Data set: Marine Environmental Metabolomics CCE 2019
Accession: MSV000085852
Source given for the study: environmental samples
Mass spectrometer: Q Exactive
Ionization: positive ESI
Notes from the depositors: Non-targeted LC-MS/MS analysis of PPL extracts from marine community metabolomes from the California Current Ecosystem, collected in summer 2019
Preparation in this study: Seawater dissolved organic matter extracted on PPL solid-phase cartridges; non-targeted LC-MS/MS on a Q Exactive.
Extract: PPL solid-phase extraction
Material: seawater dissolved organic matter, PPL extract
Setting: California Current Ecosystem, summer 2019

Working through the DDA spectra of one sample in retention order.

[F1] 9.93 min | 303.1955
[303.1960, 999] [precursor]
[285.1854, 569] [C19H25O2+]
[257.1897, 297]
[243.1380, 235] [C16H19O2+]
[107.0860, 219] [C8H11+]
[119.0859, 212] [C9H11+]
[133.1014, 193]
[285.1496, 191]
[159.1169, 190] [C12H15+]
[95.0862, 190] [C7H11+]
[121.1015, 186] [C9H13+]
[243.1752, 177] [C17H23O+]
[123.0808, 172] [C8H11O+]
[254.1462, 169]
[201.1277, 169] [C14H17O+]
[151.0755, 168] [C9H11O2+]
[147.1168, 168] [C11H15+]
[187.1117, 165] [C13H15O+]
[109.1015, 162] [C8H13+]
[81.0706, 162] [C6H9+]
[105.0702, 160] [C8H9+]
[171.1170, 154] [C13H15+]
Annotation: Composition C19H27O3+; not identified further.

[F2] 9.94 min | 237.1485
[237.1484, 999] [precursor]
[153.0911, 396] [C9H13O2+]
[219.1381, 248] [C14H19O2+]
[209.1536, 201] [C13H21O2+]
[127.0756, 125]
[173.1326, 120] [C13H17+]
[163.0392, 109]
[175.1483, 89] [C13H19+]
[191.1432, 85] [C13H19O+]
[135.0806, 81] [C9H11O+]
[107.0859, 58] [C8H11+]
[123.0807, 53] [C8H11O+]
[149.0236, 53]
[121.1014, 47] [C9H13+]
[133.1013, 44]
[119.0859, 42] [C9H11+]
[163.0755, 40] [C10H11O2+]
[109.0653, 35] [C7H9O+]
[149.0961, 34] [C10H13O+]
[109.1016, 30] [C8H13+]
[201.1271, 30] [C14H17O+]
[95.0862, 29] [C7H11+]
Annotation: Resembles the [M+H]+ spectrum of Terrecyclic Acid (C=C1C(=O)CC2C3CCC(C(=O)O)C12CC3(C)C, m/z 249.1485); the precursor differs by -C. (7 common, 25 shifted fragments) Ion C14H21O3+, neutral C14H20O3. Treat the relationship as a lead only.

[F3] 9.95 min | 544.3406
[184.0735, 999] [C5H15NO4P+]
[104.1075, 211] [C5H14NO+]
[86.0971, 136] [C5H12N+]
[125.0001, 67] [C2H6O4P+]
[544.3419, 40] [precursor]
[526.3282, 22]
Annotation: lysophosphatidylcholine; LPC 20:4; C28H50NO7P; [M+H]+.

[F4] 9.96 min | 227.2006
[227.2004, 999] [precursor]
[95.0860, 403] [C7H11+]
[109.1016, 401] [C8H13+]
[135.1169, 245]
[81.0705, 232] [C6H9+]
[171.0384, 195]
[93.0704, 148] [C7H9+]
[121.1014, 147] [C9H13+]
[107.0859, 135] [C8H11+]
[135.0442, 123]
[83.0862, 122] [C6H11+]
[149.1326, 107] [C11H17+]
[191.1795, 102] [C14H23+]
[97.1015, 91] [C7H13+]
[143.0858, 84]
[123.1168, 80] [C9H15+]
[209.1336, 78]
[209.0970, 77]
[183.1164, 71]
[105.0700, 62] [C8H9+]
[169.1008, 59]
[185.1320, 55]
Annotation: Composition C14H27O2+; not identified further.

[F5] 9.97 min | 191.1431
[191.1432, 999] [precursor]
[135.0806, 862] [C9H11O+]
[123.0807, 436] [C8H11O+]
[173.1326, 246] [C13H17+]
[131.0857, 151] [C10H11+]
[149.1327, 148] [C11H17+]
[121.1015, 126] [C9H13+]
[133.1013, 124]
[107.0860, 110] [C8H11+]
[93.0703, 81] [C7H9+]
[105.0703, 76] [C8H9+]
[109.0654, 69] [C7H9O+]
[145.1012, 63]
[109.1017, 57] [C8H13+]
[147.1169, 57] [C11H15+]
[119.0861, 54] [C9H11+]
[95.0858, 46] [C7H11+]
[149.0966, 42] [C10H13O+]
[91.0547, 34]
[108.9046, 33]
[81.0705, 30]
[97.0652, 26]
Annotation: Composition C13H19O+; not identified further.

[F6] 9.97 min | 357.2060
[357.2058, 999] [precursor]
[339.1958, 410] [C22H27O3+]
[297.1850, 344] [C20H25O2+]
[145.1013, 261]
[95.0860, 245] [C7H11+]
[133.1014, 238]
[119.0861, 228] [C9H11+]
[311.2011, 224] [C21H27O2+]
[81.0704, 212] [C6H9+]
[109.1018, 205] [C8H13+]
[105.0705, 202] [C8H9+]
[107.0857, 200] [C8H11+]
[171.1165, 195] [C13H15+]
[121.1015, 187] [C9H13+]
[173.0962, 185]
[93.0706, 179] [C7H9+]
[157.1011, 174]
[183.1170, 172] [C14H15+]
[123.0808, 170] [C8H11O+]
[109.0651, 162] [C7H9O+]
[159.1173, 146] [C12H15+]
[131.0860, 144] [C10H11+]
Annotation: Composition C22H29O4+; not identified further.

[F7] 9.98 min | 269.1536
[269.1539, 999] [precursor]
[223.1485, 414] [C17H19+]
[225.1637, 314] [C17H21+]
[210.1403, 247] [C16H18+•]
[251.1441, 240] [C18H19O+]
[148.0758, 240]
[227.1433, 229] [C16H19O+]
[209.1327, 217] [C16H17+]
[241.1578, 212]
[95.0861, 206] [C7H11+]
[107.0857, 179] [C8H11+]
[120.0449, 174]
[109.1016, 163] [C8H13+]
[81.0705, 156] [C6H9+]
[157.1011, 149]
[183.1171, 140] [C14H15+]
[251.2017, 138]
[195.1174, 138] [C15H15+]
[171.1178, 127] [C13H15+]
[233.1536, 124]
[145.1012, 121]
[197.1333, 116] [C15H17+]
Annotation: Composition C18H21O2+; not identified further.

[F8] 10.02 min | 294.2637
[89.0603, 999]
[151.0966, 839] [C6H15O4+]
[133.0862, 292]
[277.2378, 219] [C15H33O4+]
[85.1018, 184] [C6H13+]
[248.1138, 61]
[107.0704, 60] [C4H11O3+]
[276.1099, 56]
[248.2009, 55]
[221.1176, 38]
[161.0963, 29]
[277.1799, 27]
[215.2010, 25]
[220.1202, 23]
[238.1152, 22]
[192.1387, 21]
Annotation: C15H36NO4+; most likely C15H32O4 as [M+NH4]+. No structure assigned. Class: Organooxygen compounds.
Possible structures for C15H32O4 [M+NH4]+ (probability): 0.45 2-[2-(2-nonoxyethoxy)ethoxy]ethanol, CCCCCCCCCOCCOCCOCCO | 0.04 2-[2-[2-(7-methyloctoxy)ethoxy]ethoxy]ethanol, CC(C)CCCCCCOCCOCCOCCO | 0.51 none of these

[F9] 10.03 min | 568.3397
[184.0735, 999] [C5H15NO4P+]
[104.1075, 717] [C5H14NO+]
[86.0971, 190] [C5H12N+]
[568.3433, 103] [precursor]
[125.0001, 99] [C2H6O4P+]
[550.3295, 45] [C30H49NO6P+]
Annotation: Fragments are those of a lysophosphatidylcholine. Mass fits LPC 22:6, C30H50NO7P, as [M+H]+.

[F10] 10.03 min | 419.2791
[419.2794, 999] [precursor]
[209.1172, 438] [C12H17O3+]
[181.1223, 300] [C11H17O2+]
[321.1696, 65] [C18H25O5+]
[97.1017, 42] [C7H13+]
[125.0964, 40] [C8H13O+]
[137.0964, 37] [C9H13O+]
[135.0805, 37] [C9H11O+]
[107.0860, 27] [C8H11+]
[95.0860, 26] [C7H11+]
[109.1016, 26] [C8H13+]
[180.1143, 25]
[83.0132, 25] [C4H3O2+]
[113.0602, 24] [C6H9O2+]
[221.1530, 23]
[153.1273, 23] [C10H17O+]
[265.1432, 23] [C15H21O4+]
[191.1070, 23] [C12H15O2+]
[211.1696, 22] [C13H23O2+]
[123.0809, 20] [C8H11O+]
[119.0857, 20] [C9H11+]
[81.0705, 18] [C6H9+]
Annotation: Composition C25H39O5+; not identified further. Class: Prenol lipids.

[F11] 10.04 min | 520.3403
[184.0735, 999] [C5H15NO4P+]
[104.1075, 792] [C5H14NO+]
[86.0970, 200] [C5H12N+]
[520.3421, 170] [precursor]
[125.0002, 83] [C2H6O4P+]
[502.3298, 76] [C26H49NO6P+]
[81.0706, 31]
[95.0862, 27]
[107.0859, 20]
[133.1012, 20]
Annotation: Lipid: LPC 18:2 (C26H50NO7P, [M+H]+).

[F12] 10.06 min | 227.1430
[227.1431, 999] [precursor]
[145.1013, 124]
[81.0705, 115] [C6H9+]
[159.0806, 98] [C11H11O+]
[209.1328, 95] [C16H17+]
[95.0860, 75] [C7H11+]
[185.0961, 72] [C13H13O+]
[171.0806, 65] [C12H11O+]
[157.1013, 61]
[199.1118, 51] [C14H15O+]
[109.1014, 51] [C8H13+]
[105.0702, 50] [C8H9+]
[194.1092, 50] [C15H14+•]
[146.1091, 46] [C11H14+•]
[181.1010, 45] [C14H13+]
[212.1194, 42] [C15H16O+•]
[143.0857, 40] [C11H11+]
[179.0854, 40] [C14H11+]
[131.0856, 34] [C10H11+]
[171.1170, 32] [C13H15+]
[185.1325, 32] [C14H17+]
[107.0860, 31] [C8H11+]
Annotation: Composition C16H19O+; not identified further.

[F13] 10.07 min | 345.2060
[107.0495, 999] [C7H7O+]
[277.2163, 973]
[345.2058, 813] [precursor]
[95.0860, 752] [C7H11+]
[121.1015, 662] [C9H13+]
[113.0963, 584] [C7H13O+]
[309.2429, 520]
[327.1952, 518] [C21H27O3+]
[85.1017, 494] [C6H13+]
[81.0705, 474] [C6H9+]
[107.0860, 460] [C8H11+]
[147.1168, 436] [C11H15+]
[239.1623, 423]
[165.1275, 415] [C11H17O+]
[139.1118, 413] [C9H15O+]
[93.0704, 402] [C7H9+]
[149.0961, 365] [C10H13O+]
[295.2268, 354]
[109.1014, 320] [C8H13+]
[133.1013, 305]
[299.2004, 299] [C20H27O2+]
[119.0858, 295] [C9H11+]
Annotation: Composition C21H29O4+; not identified further.

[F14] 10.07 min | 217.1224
[217.1229, 999] [precursor]
[171.1169, 340] [C13H15+]
[161.0962, 333] [C11H13O+]
[175.1119, 249] [C12H15O+]
[202.0989, 188] [C13H14O2+•]
[133.1013, 168]
[157.1013, 146]
[119.0859, 144] [C9H11+]
[199.1119, 138] [C14H15O+]
[159.1171, 125] [C12H15+]
[199.1487, 122]
[189.1272, 109] [C13H17O+]
[147.0812, 102] [C10H11O+]
[156.0934, 96] [C12H12+•]
[143.0854, 92] [C11H11+]
[131.0860, 89] [C10H11+]
[145.1015, 85]
[105.0699, 81] [C8H9+]
[147.1171, 77] [C11H15+]
[175.0751, 77] [C11H11O2+]
[173.1329, 74] [C13H17+]
[107.0856, 65] [C8H11+]
Annotation: Composition C14H17O2+; not identified further.

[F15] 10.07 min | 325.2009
[209.1172, 999] [C12H17O3+]
[237.1121, 878] [C13H17O4+]
[269.1382, 176] [C14H21O5+]
[153.0546, 88] [C8H9O3+]
[293.1747, 76] [C17H25O4+]
[191.1066, 55] [C12H15O2+]
[111.0443, 52] [C6H7O2+]
[181.0495, 50] [C9H9O4+]
[325.2014, 40] [precursor]
[219.1014, 29]
[181.1223, 28]
[251.1275, 27]
[115.0393, 26]
Annotation: C18H29O5+; most likely C18H28O5 as [M+H]+. No structure assigned.

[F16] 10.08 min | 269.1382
[209.1169, 999] [C12H17O3+]
[213.1116, 523]
[237.1118, 483] [C13H17O4+]
[251.2006, 292]
[181.0862, 278] [C10H13O3+]
[95.0861, 140] [C7H11+]
[223.1483, 139]
[153.0546, 134] [C8H9O3+]
[125.0234, 133] [C6H5O3+]
[111.0444, 123] [C6H7O2+]
[215.1791, 115]
[237.0907, 112]
[109.1016, 110] [C8H13+]
[227.1424, 97]
[251.1455, 93]
[81.0705, 93] [C6H9+]
[133.1013, 92]
[157.0498, 88] [C7H9O4+]
[161.1325, 87] [C12H17+]
[145.1013, 87]
[119.0857, 84] [C9H11+]
[191.1072, 82] [C12H15O2+]
Annotation: C14H21O5+; most likely C14H20O5 as [M+H]+. No structure assigned.

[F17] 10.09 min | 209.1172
[149.0962, 999] [C10H13O+]
[191.1060, 179]
[209.1169, 154] [precursor]
[93.0704, 122] [C7H9+]
[121.1015, 113] [C9H13+]
[163.1119, 111] [C11H15O+]
[135.1170, 96] [C10H15+]
[107.0859, 96] [C8H11+]
[111.1172, 90] [C8H15+]
[109.1015, 67] [C8H13+]
[135.0811, 63] [C9H11O+]
[173.1326, 62]
[181.1002, 61]
[191.1433, 58]
[95.0859, 58] [C7H11+]
[99.0445, 57] [C5H7O2+]
[153.0909, 55] [C9H13O2+]
[163.1485, 54]
[111.0443, 51] [C6H7O2+]
[133.1012, 51]
[91.0550, 50] [C7H7+]
[79.0550, 44] [C6H7+]
Annotation: Composition C12H17O3+; not identified further.

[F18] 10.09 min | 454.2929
[313.2736, 999] [C19H37O3+]
[282.2791, 615] [C18H36NO+]
[95.0860, 142] [C7H11+]
[109.1017, 102] [C8H13+]
[81.0704, 93] [C6H9+]
[85.1017, 59] [C6H13+]
[97.1017, 46] [C7H13+]
[107.0859, 45] [C8H11+]
[119.0862, 45] [C9H11+]
[121.1014, 43] [C9H13+]
[83.0862, 40] [C6H11+]
[157.1013, 37]
[159.1170, 36]
[237.1115, 36]
[173.0960, 35]
[105.0707, 34]
[187.1116, 33]
[109.0650, 32]
[133.1015, 32]
[221.1331, 32]
[95.0499, 31]
[93.0706, 31]
Annotation: lysophosphatidylethanolamine; LPE 16:0; C21H44NO7P; [M+H]+.

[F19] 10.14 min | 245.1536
[245.1541, 999] [precursor]
[109.0653, 276] [C7H9O+]
[199.1483, 199] [C15H19+]
[157.1012, 157]
[175.0755, 153] [C11H11O2+]
[203.1067, 136] [C13H15O2+]
[227.1429, 135] [C16H19O+]
[185.1326, 135] [C14H17+]
[171.1169, 121] [C13H15+]
[159.1173, 83] [C12H15+]
[123.0443, 81] [C7H7O2+]
[143.0857, 77] [C11H11+]
[161.0965, 77] [C11H13O+]
[149.0599, 76] [C9H9O2+]
[107.0859, 75] [C8H11+]
[121.1014, 71] [C9H13+]
[105.0701, 70] [C8H9+]
[135.1169, 69] [C10H15+]
[145.1011, 68]
[133.1015, 67]
[119.0857, 65] [C9H11+]
[95.0862, 54] [C7H11+]
Annotation: Composition C16H21O2+; not identified further.

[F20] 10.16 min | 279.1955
[205.1223, 999] [C13H17O2+]
[279.1960, 369] [precursor]
[247.1330, 224]
[149.0236, 170]
[219.1383, 167] [C14H19O2+]
[219.1747, 154] [C15H23O+]
[163.1124, 153] [C11H15O+]
[247.1698, 150] [C16H23O2+]
[107.0860, 145] [C8H11+]
[95.0860, 136] [C7H11+]
[145.1011, 127]
[219.0567, 127]
[121.1015, 116] [C9H13+]
[109.1016, 114] [C8H13+]
[261.1861, 105] [C17H25O2+]
[105.0705, 101] [C8H9+]
[243.1373, 99]
[93.0705, 92] [C7H9+]
[191.1068, 92] [C12H15O2+]
[119.0859, 92] [C9H11+]
[219.1174, 91]
[159.1166, 90] [C12H15+]
Annotation: Composition C17H27O3+; not identified further.

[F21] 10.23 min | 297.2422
[279.2318, 999] [C18H31O2+]
[109.1016, 913] [C8H13+]
[133.1013, 791]
[237.1273, 585]
[95.0861, 486] [C7H11+]
[137.0962, 482] [C9H13O+]
[121.1013, 414] [C9H13+]
[149.1325, 392] [C11H17+]
[81.0705, 310] [C6H9+]
[107.0860, 308] [C8H11+]
[265.1226, 304]
[119.0858, 288] [C9H11+]
[123.1172, 276] [C9H15+]
[95.0497, 244] [C6H7O+]
[261.2214, 232] [C18H29O+]
[135.1168, 227] [C10H15+]
[233.2268, 217] [C17H29+]
[279.1756, 202]
[173.1328, 197]
[135.0805, 189] [C9H11O+]
[233.1530, 177]
[105.0698, 173] [C8H9+]
Annotation: Composition C18H33O3+; not identified further.

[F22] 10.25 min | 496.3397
[184.0733, 999] [C5H15NO4P+]
[104.1074, 855] [C5H14NO+]
[496.3397, 202] [precursor]
[86.0970, 194] [C5H12N+]
[478.3293, 94] [C24H49NO6P+]
[125.0000, 80] [C2H6O4P+]
[313.2736, 26]
Annotation: Fragments are those of a lysophosphatidylcholine. Mass fits LPC 16:0, C24H50NO7P, as [M+H]+.

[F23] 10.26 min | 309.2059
[115.0393, 999] [C5H7O3+]
[221.1172, 812] [C13H17O3+]
[85.0290, 629] [C4H5O2+]
[193.1224, 471] [C12H17O2+]
[175.1118, 337] [C12H15O+]
[281.2113, 244] [C17H29O3+]
[165.0547, 227] [C9H9O3+]
[253.1432, 203] [C14H21O4+]
[133.1013, 193]
[137.0598, 172] [C8H9O2+]
[179.1067, 160] [C11H15O2+]
[87.0446, 154] [C4H7O2+]
[249.1848, 138] [C16H25O2+]
[161.0961, 136] [C11H13O+]
[203.1068, 98]
[83.0861, 90] [C6H11+]
[119.0857, 87] [C9H11+]
[147.1168, 82] [C11H15+]
[197.0810, 77] [C10H13O4+]
[151.1118, 73] [C10H15O+]
[153.0546, 72] [C8H9O3+]
[239.1272, 69]
Annotation: C18H29O4+; most likely C18H28O4 as [M+H]+. No structure assigned.

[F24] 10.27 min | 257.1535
[257.1539, 999] [precursor]
[239.1430, 381] [C17H19O+]
[211.1480, 271] [C16H19+]
[137.0597, 233] [C8H9O2+]
[169.1014, 112] [C13H13+]
[119.0857, 105] [C9H11+]
[171.1170, 90] [C13H15+]
[197.1327, 87] [C15H17+]
[183.1165, 78] [C14H15+]
[215.1073, 68] [C14H15O2+]
[95.0861, 67] [C7H11+]
[157.1017, 61]
[201.0915, 60] [C13H13O2+]
[133.1014, 60]
[187.1124, 55] [C13H15O+]
[229.1593, 54] [C16H21O+]
[215.1441, 54] [C15H19O+]
[197.0967, 50] [C14H13O+]
[109.1018, 49] [C8H13+]
[145.1013, 48]
[201.1279, 47] [C14H17O+]
[143.0858, 45] [C11H11+]
Annotation: Composition C17H21O2+; not identified further.

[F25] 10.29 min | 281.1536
[175.0755, 999] [C11H11O2+]
[263.1431, 892] [C19H19O+]
[281.1537, 480] [precursor]
[235.1118, 64] [C17H15O+]
[221.1324, 41] [C17H17+]
[235.1484, 41] [C18H19+]
[248.1193, 40]
[95.0860, 38]
[119.0859, 38]
[105.0339, 34]
[91.0547, 29]
[109.1014, 29]
[121.1014, 28]
[81.0705, 26]
[133.1011, 23]
[133.0648, 21]
[107.0860, 21]
[93.0704, 21]
[193.1015, 20]
Annotation: C19H21O2+; most likely C19H20O2 as [M+H]+. No structure assigned.
